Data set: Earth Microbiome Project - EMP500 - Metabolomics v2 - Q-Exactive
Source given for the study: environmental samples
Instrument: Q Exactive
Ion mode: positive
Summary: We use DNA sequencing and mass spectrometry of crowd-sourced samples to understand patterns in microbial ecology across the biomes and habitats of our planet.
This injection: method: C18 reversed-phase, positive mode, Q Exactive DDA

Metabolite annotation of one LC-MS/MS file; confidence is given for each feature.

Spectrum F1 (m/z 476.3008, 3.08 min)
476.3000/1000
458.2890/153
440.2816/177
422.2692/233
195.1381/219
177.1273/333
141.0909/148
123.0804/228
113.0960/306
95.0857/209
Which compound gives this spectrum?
Ion formula C27H42NO6+; adduct and structure open. (p = 0.98)

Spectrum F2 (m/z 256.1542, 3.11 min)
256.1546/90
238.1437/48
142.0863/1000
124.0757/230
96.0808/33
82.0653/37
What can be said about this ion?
Fragment formulas: 238.1437 C13H20NO3+, 142.0863 C7H12NO2+, 124.0757 C7H10NO+. Ion C13H22NO4+, likely [M+H]+ of C13H21NO4; structure open. (p = 0.78)

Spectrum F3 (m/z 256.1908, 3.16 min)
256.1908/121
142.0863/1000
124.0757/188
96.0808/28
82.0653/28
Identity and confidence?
Ion formula C14H26NO3+; adduct and structure open. (p = 0.98)

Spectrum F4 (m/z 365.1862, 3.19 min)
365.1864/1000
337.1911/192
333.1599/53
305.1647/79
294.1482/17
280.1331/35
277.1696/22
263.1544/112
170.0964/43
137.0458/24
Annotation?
Fragments: 337.1911 C21H25N2O2+, 305.1647 C20H21N2O+, 263.1544 C18H19N2+. Best ion formula, uncertain: C22H25N2O3+. (p = 0.82).
Possible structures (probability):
0.17 CC=C1C[N+]2(C)CCC34C(=Nc5ccccc53)C2CC1C4(C=O)C(=O)OC as [M]+ (in silico)
0.04 CC=CC12CCN3CCC4(C(=Nc5ccccc54)C3C1)C2(C=O)C(=O)OC as [M+H]+
0.79 not listed

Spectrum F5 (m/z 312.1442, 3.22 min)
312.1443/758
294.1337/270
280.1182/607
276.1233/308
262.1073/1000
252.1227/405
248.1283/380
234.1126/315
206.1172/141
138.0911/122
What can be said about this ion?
Ion C15H22NO6+, likely [M+H]+ of C15H21NO6; structure open. (p = 0.84).
Possible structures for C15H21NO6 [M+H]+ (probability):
0.17 Domoic acid, CC(=CC=CC(C)C(=O)O)C1CNC(C(=O)O)C1CC(=O)O
0.10 COC(=O)CCC(O)=C1C(=O)CC(C)(C)CC1=NCC(=O)O
0.73 not listed

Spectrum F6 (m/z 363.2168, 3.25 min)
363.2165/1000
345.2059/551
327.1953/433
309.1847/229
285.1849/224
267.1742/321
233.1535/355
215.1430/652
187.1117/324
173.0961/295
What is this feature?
Ion formula C21H31O5+; adduct and structure open. (p = 1.00)

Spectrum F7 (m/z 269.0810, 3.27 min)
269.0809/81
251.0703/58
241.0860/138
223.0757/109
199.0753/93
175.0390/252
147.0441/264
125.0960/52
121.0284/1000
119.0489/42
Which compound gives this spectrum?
Assigned ions: 241.0860 C15H13O3+, 223.0757 C15H11O2+, 199.0753 C13H11O2+, 175.0390 C10H7O3+, 147.0441 C9H7O2+, 121.0284 C7H5O2+. Ion C16H13O4+, likely [M+H]+ of C16H12O4; structure open. (p = 0.82)

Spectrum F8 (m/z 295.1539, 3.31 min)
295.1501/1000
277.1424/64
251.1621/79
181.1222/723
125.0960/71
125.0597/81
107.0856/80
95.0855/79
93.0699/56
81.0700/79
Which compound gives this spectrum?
No annotation.

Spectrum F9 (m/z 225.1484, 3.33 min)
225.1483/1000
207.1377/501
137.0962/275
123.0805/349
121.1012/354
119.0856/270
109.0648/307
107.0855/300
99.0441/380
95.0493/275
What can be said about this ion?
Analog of Walleminone (C=C1CC(O)C(O)C(C)C(=O)CC2C1CC2(C)C); mass difference -28.0313, -C2H4. Likely C13H20O3, observed as [M+H]+. The formula is firmer than the structure.

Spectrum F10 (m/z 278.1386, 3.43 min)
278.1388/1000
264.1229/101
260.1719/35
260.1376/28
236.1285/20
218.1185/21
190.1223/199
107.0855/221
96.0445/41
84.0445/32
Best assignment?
Fragment formulas: 190.1223 C12H16NO+, 107.0855 C8H11+. Ion formula C15H20NO4+; adduct and structure open. (p = 0.99)

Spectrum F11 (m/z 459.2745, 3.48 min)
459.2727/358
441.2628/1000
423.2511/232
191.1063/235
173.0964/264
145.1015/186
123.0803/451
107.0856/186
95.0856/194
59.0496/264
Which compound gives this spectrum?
Peaks explained: 441.2628 C27H37O5+, 191.1063 C12H15O2+, 173.0964 C12H13O+, 123.0803 C8H11O+, 95.0856 C7H11+, 59.0496 C3H7O+. Ion formula C27H39O6+; adduct and structure open. (p = 1.00)

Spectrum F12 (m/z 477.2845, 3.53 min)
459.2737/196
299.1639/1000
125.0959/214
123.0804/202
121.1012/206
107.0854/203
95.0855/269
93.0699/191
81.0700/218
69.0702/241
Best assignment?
Formula only (level 4): C27H40O7, [M+H]+.

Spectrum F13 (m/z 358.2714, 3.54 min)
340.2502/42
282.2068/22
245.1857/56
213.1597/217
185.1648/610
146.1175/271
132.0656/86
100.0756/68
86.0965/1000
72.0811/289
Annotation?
Main product ions: 185.1648 C10H21N2O+, 86.0965 C5H12N+, 72.0811 C4H10N+. Ion C18H36N3O4+, likely [M+H]+ of C18H35N3O4; structure open. Class: Polypeptides. (p = 0.99)

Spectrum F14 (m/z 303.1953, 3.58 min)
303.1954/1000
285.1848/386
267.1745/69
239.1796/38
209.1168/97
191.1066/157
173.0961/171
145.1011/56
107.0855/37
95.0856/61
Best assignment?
Fragments: 285.1848 C19H25O2+, 267.1745 C19H23O+, 209.1168 C12H17O3+, 191.1066 C12H15O2+, 173.0961 C12H13O+, 95.0856 C7H11+. Ion formula C19H27O3+; adduct and structure open. (p = 1.00)

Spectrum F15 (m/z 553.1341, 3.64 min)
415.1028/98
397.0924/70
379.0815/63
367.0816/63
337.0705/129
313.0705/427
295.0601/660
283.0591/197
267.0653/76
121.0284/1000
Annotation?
Level 3: related to the [M+H]+ ion of Vitexin 2''-O-p-coumarate, O=C(C=Cc1ccc(O)cc1)OC1C(c2c(O)cc(O)c3c(=O)cc(-c4ccc(O)cc4)oc23)OC(CO)C(O)C1O, with -C2H2 (-26.0157 Da). Formula C28H24O12, [M+H]+. Likely change: C2H2 fewer. The link is tentative.

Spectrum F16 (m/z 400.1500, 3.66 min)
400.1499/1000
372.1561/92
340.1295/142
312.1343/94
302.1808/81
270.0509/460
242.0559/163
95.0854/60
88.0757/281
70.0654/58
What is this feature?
Best ion formula, uncertain: C20H22N3O6+. This ion alone may not settle the call. (p = 0.64)

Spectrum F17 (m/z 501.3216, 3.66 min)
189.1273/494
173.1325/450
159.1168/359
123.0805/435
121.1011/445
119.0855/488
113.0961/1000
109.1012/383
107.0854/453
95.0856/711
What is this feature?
Peaks explained: 189.1273 C13H17O+, 113.0961 C7H13O+, 95.0856 C7H11+. The ion is best explained as C30H45O6+.

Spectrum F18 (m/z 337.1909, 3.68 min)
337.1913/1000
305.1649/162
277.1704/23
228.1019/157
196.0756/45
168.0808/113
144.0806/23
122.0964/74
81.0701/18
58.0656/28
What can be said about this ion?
Ion formula C21H25N2O2+; adduct and structure open. (p = 1.00)

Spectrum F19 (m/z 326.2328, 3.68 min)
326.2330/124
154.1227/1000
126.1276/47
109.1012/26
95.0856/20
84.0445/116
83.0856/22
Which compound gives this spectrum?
Ion formula C18H32NO4+; adduct and structure open. (p = 1.00)

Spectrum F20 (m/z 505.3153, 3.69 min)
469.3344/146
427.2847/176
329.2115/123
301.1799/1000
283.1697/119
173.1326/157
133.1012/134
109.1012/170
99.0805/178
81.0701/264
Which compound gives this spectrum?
Ion formula C29H45O7+; adduct and structure open. Class: Steroids and steroid derivatives. (p = 0.98)

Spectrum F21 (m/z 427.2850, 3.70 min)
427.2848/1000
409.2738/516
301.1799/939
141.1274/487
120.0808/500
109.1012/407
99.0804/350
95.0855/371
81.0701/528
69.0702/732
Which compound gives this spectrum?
The ion is best explained as C27H39O4+. May be an in-source fragment of F20.

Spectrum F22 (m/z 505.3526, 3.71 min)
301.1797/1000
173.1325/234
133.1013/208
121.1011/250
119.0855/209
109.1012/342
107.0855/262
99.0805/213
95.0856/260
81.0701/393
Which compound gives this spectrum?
Assigned ions: 301.1797 C19H25O3+, 109.1012 C8H13+, 107.0855 C8H11+, 99.0805 C6H11O+, 95.0856 C7H11+, 81.0701 C6H9+. Ion C30H49O6+, likely [M+H]+ of C30H48O6; structure open. (p = 0.81)

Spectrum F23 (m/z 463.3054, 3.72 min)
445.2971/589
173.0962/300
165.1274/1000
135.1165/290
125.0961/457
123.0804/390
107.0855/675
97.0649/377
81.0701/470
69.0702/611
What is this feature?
Ion formula C27H43O6+; adduct and structure open. Class: Steroids and steroid derivatives. (p = 1.00)

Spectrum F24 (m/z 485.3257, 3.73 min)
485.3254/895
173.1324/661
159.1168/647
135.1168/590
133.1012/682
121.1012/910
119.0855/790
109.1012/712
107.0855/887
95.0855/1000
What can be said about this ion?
Ion formula C30H45O5+; adduct and structure open. (p = 1.00)

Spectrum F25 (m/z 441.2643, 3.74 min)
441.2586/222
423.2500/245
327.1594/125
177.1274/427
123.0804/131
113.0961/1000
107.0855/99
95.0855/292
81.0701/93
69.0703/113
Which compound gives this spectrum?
Best ion formula, uncertain: C27H37O5+. (p = 0.52)

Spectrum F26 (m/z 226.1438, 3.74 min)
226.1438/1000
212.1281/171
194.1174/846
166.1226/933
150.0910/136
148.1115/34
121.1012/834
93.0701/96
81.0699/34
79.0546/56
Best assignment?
Main product ions: 194.1174 C11H16NO2+, 166.1226 C10H16NO+. Ion C12H20NO3+, likely [M+H]+ of C12H19NO3; structure open. (p = 0.83)

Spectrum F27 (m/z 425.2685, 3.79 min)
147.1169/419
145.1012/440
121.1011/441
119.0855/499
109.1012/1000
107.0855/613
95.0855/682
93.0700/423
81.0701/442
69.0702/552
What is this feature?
Best formula C27H36O4 as [M+H]+; not identified further.

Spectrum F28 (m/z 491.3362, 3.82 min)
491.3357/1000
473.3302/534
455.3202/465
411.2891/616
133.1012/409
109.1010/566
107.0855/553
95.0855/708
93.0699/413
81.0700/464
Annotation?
Ion formula C29H47O6+; adduct and structure open. This ion alone may not settle the call. (p = 0.94)

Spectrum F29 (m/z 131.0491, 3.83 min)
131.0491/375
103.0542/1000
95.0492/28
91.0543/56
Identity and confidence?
Ion formula C9H7O+; adduct and structure open. (p = 1.00)

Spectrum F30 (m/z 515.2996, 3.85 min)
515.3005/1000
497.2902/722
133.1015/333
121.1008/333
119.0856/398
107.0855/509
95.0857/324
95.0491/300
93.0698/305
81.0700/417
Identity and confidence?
Ion formula C30H43O7+; adduct and structure open. (p = 0.97)

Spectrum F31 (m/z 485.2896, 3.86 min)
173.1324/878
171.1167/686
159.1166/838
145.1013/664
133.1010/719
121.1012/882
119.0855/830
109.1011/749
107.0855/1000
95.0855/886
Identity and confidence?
Ion formula C29H41O6+; adduct and structure open. (p = 0.98)

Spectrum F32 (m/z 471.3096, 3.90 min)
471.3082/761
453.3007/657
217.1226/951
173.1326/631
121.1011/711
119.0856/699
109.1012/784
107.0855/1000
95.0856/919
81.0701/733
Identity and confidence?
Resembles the [M+H]+ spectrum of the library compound (CC1(C(=O)O)CCC2(C)CCC3(C)C(=C2C1)CC(=O)C1C2(C)CCC(=O)C(C)(C)C2CCC13C, m/z 469.3312); the precursor differs by +O -CH2. So [M+H]+ of C29H42O5. Treat the relationship as a lead only.

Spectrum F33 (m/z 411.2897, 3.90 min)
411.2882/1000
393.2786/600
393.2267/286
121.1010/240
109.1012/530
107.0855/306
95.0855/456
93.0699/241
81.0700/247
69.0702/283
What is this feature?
Ion formula C27H39O3+; adduct and structure open. (p = 1.00)

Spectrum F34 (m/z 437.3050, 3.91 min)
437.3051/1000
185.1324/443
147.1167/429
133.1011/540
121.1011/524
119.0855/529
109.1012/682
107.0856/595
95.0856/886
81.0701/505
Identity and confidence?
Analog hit: enoxolone | CC1(C(=O)O)CCC2(C)CCC3(C)C(=CC(=O)C4C5(C)CCC(O)C(C)(C)C5CCC43C)C2C1 | [M+H-H2O]+ | delta -16.0313 | -CH4. That gives C29H41O3+. The link is tentative.

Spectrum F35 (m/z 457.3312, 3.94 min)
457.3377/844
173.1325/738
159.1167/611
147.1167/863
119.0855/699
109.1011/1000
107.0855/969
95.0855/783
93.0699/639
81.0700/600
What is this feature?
Unassigned.

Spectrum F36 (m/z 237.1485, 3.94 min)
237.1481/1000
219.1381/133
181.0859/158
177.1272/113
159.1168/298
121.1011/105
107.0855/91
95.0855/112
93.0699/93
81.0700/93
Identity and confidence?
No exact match. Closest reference: Walleminone, C=C1CC(O)C(O)C(C)C(=O)CC2C1CC2(C)C ([M+H]+ 253.1798), shifted by -16.0313 (-CH4). Ion C14H21O3+, neutral C14H20O3. The scaffold is a hypothesis.

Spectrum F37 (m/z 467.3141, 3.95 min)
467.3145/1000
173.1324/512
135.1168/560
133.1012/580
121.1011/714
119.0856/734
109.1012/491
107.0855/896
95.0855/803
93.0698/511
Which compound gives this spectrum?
Assigned ions: 119.0856 C9H11+, 107.0855 C8H11+, 95.0855 C7H11+. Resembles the [M+H-H2O]+ spectrum of enoxolone (CC1(C(=O)O)CCC2(C)CCC3(C)C(=CC(=O)C4C5(C)CCC(O)C(C)(C)C5CCC43C)C2C1, m/z 453.3363); the precursor differs by +O -H2. Ion formula C30H43O4+. Suggests CH2 oxidized to a carbonyl. The link is tentative.

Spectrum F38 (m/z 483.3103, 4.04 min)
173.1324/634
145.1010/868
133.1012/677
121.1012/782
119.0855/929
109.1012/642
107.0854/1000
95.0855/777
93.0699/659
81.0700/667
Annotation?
Unassigned.
